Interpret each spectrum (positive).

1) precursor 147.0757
56.0506 155
84.0446 999 C4H6NO+ (CH5NO2 lost)
101.0718 52
102.0546 38
130.0493 932 C5H8NO3+ (NH3 lost)
147.0761 336 C5H11N2O3+ precursor
Annotation: Glutamine, NC(=O)CCC(N)C(=O)O; C5H10N2O3, [M+H]+. No standard was run. Likely class: Carboxylic acids and derivatives. Retention time: 22 s.
Candidates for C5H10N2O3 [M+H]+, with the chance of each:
  Glutamine, NC(=O)CCC(N)C(=O)O: 91%
  other: 9%

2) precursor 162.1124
57.0350 41
58.0665 54
59.0744 26
60.0826 163
85.0289 148 C4H5O2+ (C3H11NO lost)
102.0912 91 C5H12NO+ (C2H4O2 lost)
103.0391 234 C4H7O3+ (C3H9N lost)
162.1118 999 C7H16NO3+ precursor
Annotation: Composition C7H16NO3+; not identified further. Likely class: Organonitrogen compounds. Retention time: 22 s.

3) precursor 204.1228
57.0373 25
60.0821 66
80.9482 27
84.0812 20 C5H10N+
85.0288 871 C4H5O2+ acylcarnitine marker
144.1012 48 C7H14NO2+ (C2H4O2 lost)
145.0491 132 C6H9O4+ (C3H9N lost)
204.1221 999 C9H18NO4+ precursor
Annotation: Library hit: Acetylcarnitine; C9H17NO4; [M+H]+; CC(=O)OC(CC(=O)[O-])C[N+](C)(C)C. Lipid shorthand: CAR 2:0. Belongs to Fatty Acyls. Retention time: 22 s.

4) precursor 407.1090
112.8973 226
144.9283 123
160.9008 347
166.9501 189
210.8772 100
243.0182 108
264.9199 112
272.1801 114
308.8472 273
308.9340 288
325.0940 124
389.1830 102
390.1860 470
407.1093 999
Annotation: Not annotated. Retention time: 31 s.

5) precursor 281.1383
57.0347 39
61.0307 36
69.0350 149
83.0502 41
85.0297 54
91.0548 69 C7H7+
105.0706 39
107.0857 301 C8H11+
119.0859 58 C9H11+
129.0543 101 C6H9O3+
135.0803 999 C9H11O+
147.0650 136 C6H11O4+
151.0283 41
281.1386 484 C15H21O5+ precursor
Annotation: Composition C15H21O5+; not identified further. Retention time: 32 s.
Candidates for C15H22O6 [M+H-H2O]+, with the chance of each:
  Cc1ccc(C2OC(CO)C(O)C(C(O)CO)O2)cc1C: 27%
  Cc1ccc(C2OCC(O)C(C(O)C(O)CO)O2)cc1C: 9%
  Cc1ccc(C2OCC(O)C(C(O)C(O)CO)O2)c(C)c1: 7%
  other: 57%

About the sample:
Run type: pooled QC
Dataset: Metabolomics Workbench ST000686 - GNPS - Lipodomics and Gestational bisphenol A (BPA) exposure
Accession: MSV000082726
